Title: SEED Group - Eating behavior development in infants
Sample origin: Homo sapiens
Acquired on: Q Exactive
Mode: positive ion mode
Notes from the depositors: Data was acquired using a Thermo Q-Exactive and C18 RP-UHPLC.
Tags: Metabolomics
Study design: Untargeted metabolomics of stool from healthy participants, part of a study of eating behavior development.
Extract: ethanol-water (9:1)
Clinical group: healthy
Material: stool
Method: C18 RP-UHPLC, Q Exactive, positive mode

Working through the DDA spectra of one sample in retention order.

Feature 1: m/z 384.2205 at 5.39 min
above 25% of base peak: 130.086 [C6H12NO2+] 132.011 [C4H6NO2S+] 310.183 [C17H28NO2S+ (loss of C3H6O2)] 338.214 [C19H32NO2S+ (loss of CH2O2)] 384.220 [precursor] | 5-25%: 55.055 [C4H7+] 67.054 [C5H7+] 69.070 [C5H9+] 79.054 [C6H7+] 81.070 [C6H9+] 84.081 [C5H10N+] 86.006 [C3H4NS+] 86.097 [C5H12N+] 91.054 [C7H7+] 93.070 [C7H9+] 95.085 [C7H11+] 105.070 [C8H9+] 107.085 [C8H11+] 109.101 [C8H13+] 119.086 [C9H11+] 121.101 [C9H13+] 123.117 [C9H15+] 133.101 135.117 [C10H15+] 145.101 [C11H13+] 147.117 [C11H15+] 160.042 [C6H10NO2S+] 161.132 [C12H17+] 163.148 [C12H19+] 189.164 [C14H21+] 206.048 [C7H12NO4S+] 264.177 [C16H26NS+] 365.209 365.320 366.211 | below 5%: 339.220
Call: C20H34NO4S+; most likely C20H33NO4S as [M+H]+. No structure assigned. (p = 0.95)

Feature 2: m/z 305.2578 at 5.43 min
above 25% of base peak: 84.081 [C5H10N+] 86.096 [C5H12N+] 288.232 [C19H30NO+ (loss of NH3)] 305.258 [precursor] | 5-25%: 166.123 [C10H16NO+] 220.170 [C14H22NO+ (loss of C5H11N)] | below 5%: 55.055 57.070 67.055 69.070 [C5H9+] 81.070 [C6H9+] 83.086 87.100 93.070 94.041 95.049 [C6H7O+] 95.086 [C7H11+] 97.101 107.085 109.101 110.060 111.117 119.085 121.101 127.021 131.057 133.101 135.117 152.107 164.107 [C10H14NO+] 175.148 176.107 232.169 [C15H22NO+ (loss of C4H11N)] 233.177 244.140 289.235
Call: Ion formula probably C19H33N2O+. (p = 0.70)

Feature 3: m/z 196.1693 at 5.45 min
above 25% of base peak: 55.055 [C4H7+] 67.055 [C5H7+] 69.070 [C5H9+] 81.070 [C6H9+] 95.086 [C7H11+] 119.086 [C9H11+ (loss of C3H11NO)] 161.133 [C12H17+ (loss of H2O + NH3)] | 5-25%: 56.965 57.070 [C4H9+] 71.049 [C4H7O+] 71.086 [C5H11+] 79.054 [C6H7+] 83.086 [C6H11+] 84.960 86.097 [C5H12N+] 89.060 91.054 [C7H7+] 93.070 [C7H9+] 95.049 [C6H7O+] 97.065 [C6H9O+ (loss of C6H13N)] 97.101 [C7H13+ (loss of C5H9NO)] 105.070 [C8H9+ (loss of C4H13NO)] 107.086 [C8H11+ (loss of C4H11NO)] 109.101 [C8H13+ (loss of C4H9NO)] 113.964 121.101 [C9H13+ (loss of C3H9NO)] 123.081 [C8H11O+ (loss of C4H11N)] 131.974 133.101 135.117 [C10H15+ (loss of C2H7NO)] 136.076 137.132 [C10H17+ (loss of C2H5NO)] 150.092 168.102 179.143 [C12H19O+ (loss of NH3)] 196.168 [precursor]
Call: The ion is C12H22NO+. (p = 0.98)

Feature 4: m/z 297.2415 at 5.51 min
above 25% of base peak: 67.055 [C5H7+] 69.070 [C5H9+] 71.086 [C5H11+] 81.070 [C6H9+] 83.086 [C6H11+] 85.101 [C6H13+] 93.070 [C7H9+] 95.086 [C7H11+] 99.080 [C6H11O+] 107.086 [C8H11+] 109.101 [C8H13+] 113.096 [C7H13O+] 121.101 [C9H13+] 123.117 [C9H15+] 133.101 135.117 [C10H15+] 261.221 [C18H29O+ (loss of 2 H2O)] 279.232 [C18H31O2+ (loss of H2O)] | 5-25%: 55.055 [C4H7+] 57.070 [C4H9+] 71.050 79.054 [C6H7+] 86.096 91.054 [C7H7+] 97.065 97.101 [C7H13+] 105.070 [C8H9+] 119.086 [C9H11+] 125.096 137.133 [C10H17+] 147.117 [C11H15+] 149.133 [C11H17+] 161.133 [C12H17+] 163.148 [C12H19+] 243.211 [C18H27+ (loss of 3 H2O)] 280.235
Call: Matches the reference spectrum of FA 18:1;O2: C18H34O4, ion [M+H-H2O]+.

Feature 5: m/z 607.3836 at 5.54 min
above 25% of base peak: 151.075 [C9H11O2+] 191.107 [C12H15O2+] | 5-25%: 81.070 [C6H9+] 95.086 [C7H11+] 165.091 [C10H13O2+] 175.075 [C11H11O2+] 177.091 [C11H13O2+] 205.122 [C13H17O2+] 217.086 [C13H13O3+] 247.096 [C14H15O4+] | below 5%: 57.070 67.055 69.070 [C5H9+] 83.086 85.028 89.060 97.101 109.101 [C8H13+] 111.117 123.080 123.117 125.132 137.133 141.018 149.133 152.079 192.110 203.107 216.078 219.138 291.086 [C15H15O6+] 293.102 [C15H17O6+] 327.108 413.341 447.347 478.345
Call: The ion is C34H55O9+. Class: Prenol lipids. (p = 0.97)

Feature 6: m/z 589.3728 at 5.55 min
above 25% of base peak: 151.075 [C9H11O2+] 191.107 [C12H15O2+] | 5-25%: 69.070 [C5H9+] 81.070 [C6H9+] 83.086 [C6H11+] 89.060 95.085 [C7H11+] 109.101 [C8H13+] 123.117 [C9H15+] 133.086 137.132 [C10H17+] 141.018 [C6H5O4+] 165.091 [C10H13O2+] 175.075 [C11H11O2+] 177.091 [C11H13O2+] 205.122 [C13H17O2+] 217.086 [C13H13O3+] 247.097 [C14H15O4+] 273.185 [C18H25O2+] 291.086 [C15H15O6+] 293.102 [C15H17O6+] 447.349 [C28H47O4+] 478.345 | below 5%: 57.070 67.054 [C5H7+] 71.086 84.081 86.096 87.044 [C4H7O2+] 93.070 [C7H9+] 97.101 [C7H13+] 107.085 [C8H11+] 111.117 [C8H15+] 121.101 [C9H13+] 133.101 265.107 [C14H17O5+]
Call: The ion is C34H53O8+. (p = 0.98)

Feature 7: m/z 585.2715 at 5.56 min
above 25% of base peak: 253.133 [C16H17N2O+] 345.145 [C18H21N2O5+] | 5-25%: 225.102 [C14H13N2O+] 238.110 [C15H14N2O+•] 239.117 [C15H15N2O+] 254.139 | below 5%: 86.096 89.060 133.086 138.055 138.091 165.091 166.050 180.102 225.137 226.109 236.107 241.134 [C15H17N2O+] 266.117 299.139 317.150 327.134 346.148 585.270 [precursor]
Call: C33H37N4O6+; most likely C33H36N4O6 as [M+H]+. No structure assigned. (p = 0.97).
Structure candidates for C33H36N4O6 [M+H]+, most likely first: 0.07 C=CC1=C(C)C(=Cc2[nH]c(Cc3[nH]c(C=C4NC(=O)C(C)=C4CCC(=O)O)c(CCC(=O)O)c3C)c(C)c2C=C)NC1=O; 0.06 C=CC1=C(C)C(=O)NC1=Cc1[nH]c(Cc2[nH]c(C=C3NC(=O)C(C)=C3CCC(=O)O)c(CCC(=O)O)c2C)c(C)c1C=C; 0.05 C=CC1=C(C)C(=O)NC1=Cc1[nH]c(Cc2[nH]c(C=C3NC(=O)C(C)=C3CCC(=O)O)c(CCC(=O)O)c2C)c(C=C)c1C; 0.82 something else

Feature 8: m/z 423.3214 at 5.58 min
above 25% of base peak: 423.322 [precursor] | 5-25%: 84.081 [C5H10N+] 294.242 [C18H32NO2+] 360.290 [C23H38NO2+ (loss of CH5NO2)] 363.178 378.300 [C23H40NO3+ (loss of CH3NO)] | below 5%: 67.055 [C5H7+] 69.070 [C5H9+] 79.054 [C6H7+] 81.070 [C6H9+] 86.096 [C5H12N+] 89.060 91.054 [C7H7+] 93.070 [C7H9+] 95.085 [C7H11+] 105.070 [C8H9+] 107.085 [C8H11+] 109.101 [C8H13+] 119.086 [C9H11+] 121.101 [C9H13+] 130.086 [C6H12NO2+] 133.101 135.116 [C10H15+] 161.132 [C12H17+] 164.143 [C11H18N+] 165.091 [C10H13O2+] 177.091 [C11H13O2+] 243.135 [C11H19N2O4+] 276.196 [C17H26NO2+] 276.232 [C18H30NO+] 287.138 303.157 361.291 379.301 405.311 [C24H41N2O3+ (loss of H2O)] 419.168
Call: C24H43N2O4+; most likely C24H42N2O4 as [M+H]+. No structure assigned. (p = 0.80)

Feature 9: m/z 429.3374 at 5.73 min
above 25% of base peak: 151.075 [C9H11O2+] | 5-25%: 69.070 [C5H9+] 81.070 [C6H9+] 86.097 95.085 [C7H11+] 109.101 [C8H13+] 165.091 [C10H13O2+] 177.091 [C11H13O2+] 191.107 [C12H15O2+] 205.122 [C13H17O2+] | below 5%: 67.055 83.086 84.081 93.070 97.101 103.123 105.070 107.085 111.117 119.085 121.101 123.117 133.101 135.117 137.060 137.133 147.117 149.133 152.079 189.092 203.106 217.122 221.117 231.138 411.321 429.336 [precursor]
Call: The ion is C28H45O3+. (p = 0.99).
Structure candidates, most likely first: 0.14 13'-Carboxy-gamma-tocopherol, Cc1c(O)cc2c(c1C)OC(C)(CCCC(C)CCCC(C)CCCC(C)C(=O)O)CC2 as [M+H-H2O]+; 0.05 CC(C)=CCCC(C)=CCCC(C)=CCCC(C)(O)CCc1cc(O)c(C)c(C)c1O as [M+H]+; 0.04 CC(C)=CCCC(C)=CCCC(C)=CCCC(C)(O)CCc1c(C)c(O)cc(C)c1O as [M+H]+; 0.77 something else

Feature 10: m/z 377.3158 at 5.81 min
above 25% of base peak: 294.242 [C18H32NO2+ (loss of C5H9N)] 360.290 [C23H38NO2+ (loss of NH3)] 377.316 [precursor] | 5-25%: 81.070 [C6H9+] 84.081 [C5H10N+] 86.096 [C5H12N+] 91.054 [C7H7+] 93.070 [C7H9+] 95.085 [C7H11+] 119.085 [C9H11+] 243.088 276.232 [C18H30NO+] 292.227 [C18H30NO2+ (loss of C5H11N)] 308.258 [C19H34NO2+ (loss of C4H7N)] 361.293 | below 5%: 59.050 67.055 69.070 79.054 [C6H7+] 105.070 [C8H9+] 107.086 117.070 [C9H9+] 121.101 129.070 131.085 [C10H11+] 133.101 143.085 145.101 157.101 164.143 [C11H18N+] 169.101 183.117 218.191 [C15H24N+] 227.201 290.210 295.245
Call: The ion is C23H41N2O2+. (p = 0.99)

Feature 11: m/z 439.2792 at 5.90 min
above 25% of base peak: 199.169 [C12H23O2+] 200.173 439.279 [precursor] | 5-25%: 89.060 95.086 [C7H11+] 121.101 [C9H13+] 128.032 [C3H7NNaO3+] 177.164 [C13H21+] 299.257 [C18H35O3+] 319.188 352.246 [C18H35NNaO4+ (loss of C3H5NO2)] 379.209 [C19H32NaO6+ (loss of C2H8N2)] 421.267 [C21H38N2NaO5+ (loss of H2O)] | below 5%: 57.070 [C4H9+] 62.060 67.055 [C5H7+] 69.070 [C5H9+] 71.086 [C5H11+] 79.054 81.070 [C6H9+] 85.101 87.044 93.070 [C7H9+] 107.085 [C8H11+] 109.101 [C8H13+] 110.021 [C3H5NNaO2+] 133.086 135.117 [C10H15+] 201.176 259.166 [C15H24NaO2+] 320.192 334.235 [C18H33NNaO3+] 353.249 371.163 377.277 380.214
Call: C21H40N2NaO6+; most likely C21H40N2O6 as [M+Na]+. No structure assigned. (p = 0.93).
Structure candidates for C21H40N2O6 [M+Na]+, most likely first: 0.08 CCCCCCCCCCCCCC(O)CC(=O)NCC(=O)NC(CO)C(=O)O (in silico); 0.05 CC(C)CCCCCCCCCCC(O)CC(=O)NCC(=O)NC(CO)C(=O)O (in silico); 0.87 something else

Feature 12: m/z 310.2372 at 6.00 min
above 25% of base peak: 67.055 [C5H7+] 69.070 [C5H9+] 81.070 [C6H9+] 86.097 [C5H12N+] 93.070 [C7H9+] 95.086 [C7H11+] 107.086 [C8H11+] 222.149 [C13H20NO2+ (loss of C5H12O)] 292.227 [C18H30NO2+ (loss of H2O)] 293.208 310.237 [precursor] | 5-25%: 55.055 [C4H7+] 57.070 [C4H9+] 71.086 [C5H11+] 79.054 [C6H7+] 83.086 [C6H11+] 84.081 [C5H10N+] 89.060 91.054 [C7H7+] 95.049 [C6H7O+] 97.101 [C7H13+] 99.080 [C6H11O+] 105.070 [C8H9+] 109.101 [C8H13+] 117.070 [C9H9+] 119.085 [C9H11+] 121.101 [C9H13+] 131.085 [C10H11+] 133.101 135.117 [C10H15+] 149.133 [C11H17+] 159.117 [C12H15+] 176.143 [C12H18N+] 264.196 [C16H26NO2+ (loss of C2H6O)] 264.231 [C17H30NO+ (loss of CH2O2)] 286.931
Call: The ion is C18H32NO3+. (p = 0.99)

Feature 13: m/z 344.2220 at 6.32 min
above 25% of base peak: 89.060 120.081 [C8H10N+] 166.086 [C9H12NO2+] 298.216 [C20H28NO+ (loss of CH2O2)] | 5-25%: 67.055 [C5H7+] 81.070 [C6H9+] 91.054 [C7H7+] 95.085 [C7H11+] 109.101 [C8H13+] 133.086 161.133 [C12H17+] 311.695 327.200 344.221 [precursor] | below 5%: 55.055 69.070 79.054 83.086 86.096 93.070 105.070 107.085 119.085 121.084 121.101 131.049 133.101 135.117 141.070 149.060 167.090 177.112 179.143 299.220 303.230 312.198
Call: C21H30NO3+; most likely C21H29NO3 as [M+H]+. No structure assigned. (p = 0.92)

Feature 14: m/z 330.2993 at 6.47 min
above 25% of base peak: 60.045 [C2H6NO+] 252.268 [C17H34N+ (loss of C2H6O3)] 312.289 [C19H38NO2+ (loss of H2O)] | 5-25%: 67.055 [C5H7+] 69.070 [C5H9+] 70.065 [C4H8N+] 81.070 [C6H9+] 83.086 [C6H11+] 95.085 [C7H11+] 97.101 [C7H13+] 109.101 [C8H13+] 270.279 [C17H36NO+ (loss of C2H4O2)] 294.278 [C19H36NO+ (loss of 2 H2O)] 313.292 | below 5%: 55.055 [C4H7+] 56.050 57.070 71.086 74.060 84.045 85.101 102.055 [C4H8NO2+] 106.050 111.117 123.117 [C9H15+] 137.133 240.269 [C16H34N+ (loss of C3H6O3)] 253.272 271.282 295.283 330.300 [precursor]
Call: C19H40NO3+; most likely C19H39NO3 as [M+H]+. No structure assigned. Class: Sphingolipids. (p = 0.99)

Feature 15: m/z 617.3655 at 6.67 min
above 25% of base peak: 89.060 441.334 [C27H46NaO3+] | 5-25%: 57.070 [C4H9+] 71.086 [C5H11+] 85.101 [C6H13+] 87.044 [C4H7O2+] 121.065 [C8H9O+] 133.086 199.021 [C6H8NaO6+] 442.337 617.367 [precursor] | below 5%: 67.055 73.029 81.070 91.054 93.070 [C7H9+] 95.085 [C7H11+] 102.067 105.070 107.085 119.085 121.101 131.086 133.101 135.117 145.101 147.117 161.132 165.091 177.112 181.011 187.148 201.164 247.205 257.226 291.231
Call: C33H54NaO9+; most likely C33H54O9 as [M+Na]+. No structure assigned. (p = 0.98)

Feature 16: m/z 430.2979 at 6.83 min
above 25% of base peak: 56.050 [C3H6N+] 74.024 [C2H4NO2+] 75.027 [C3H7S+] 151.075 [C9H11O2+] 166.053 [C5H12NO3S+] 366.300 [C22H40NO3+ (loss of CH4OS)] | 5-25%: 102.055 [C4H8NO2+] 149.027 [C5H9O3S+] 191.106 [C12H15O2+] 320.295 [C21H38NO+] 367.304 | below 5%: 55.055 57.070 [C4H9+] 67.055 69.070 71.086 81.070 [C6H9+] 83.086 89.060 93.070 95.086 [C7H11+] 97.101 103.039 107.086 109.101 121.101 123.117 133.086 148.043 152.079 165.091 167.057 177.091 205.122 292.263 412.288
Call: C23H44NO4S+; most likely C23H43NO4S as [M+H]+. No structure assigned. (p = 0.96)

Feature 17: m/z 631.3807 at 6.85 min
above 25% of base peak: 455.349 [C28H48NaO3+] | 5-25%: 87.044 [C4H7O2+] 89.060 133.086 199.021 [C6H8NaO6+] 456.353 631.382 [precursor] | below 5%: 57.070 67.055 71.086 [C5H11+] 73.029 73.065 79.054 80.054 81.070 85.101 91.054 93.070 95.086 107.085 109.101 119.085 121.065 121.101 131.085 133.101 135.117 147.117 161.132 163.000 173.058 177.113 181.011 [C6H6NaO5+] 297.257 315.267 613.371
Call: C34H56NaO9+; most likely C34H56O9 as [M+Na]+. No structure assigned. (p = 0.96)

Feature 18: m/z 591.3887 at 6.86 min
above 25% of base peak: 151.075 [C9H11O2+] 175.075 [C11H11O2+] 191.107 [C12H15O2+] | 5-25%: 71.086 [C5H11+] 89.060 133.086 165.091 [C10H13O2+] 177.091 [C11H13O2+] 205.122 [C13H17O2+] 217.086 [C13H13O3+] 247.096 [C14H15O4+] 291.086 [C15H15O6+] 293.101 [C15H17O6+] 480.360 | below 5%: 57.070 [C4H9+] 69.070 [C5H9+] 81.070 83.086 85.101 87.044 95.085 [C7H11+] 97.101 109.101 111.117 121.065 [C8H9O+] 123.080 125.132 135.080 141.018 147.080 152.079 177.112 189.091 216.078 291.231 447.347
Call: The ion is C34H55O8+. (p = 0.95)
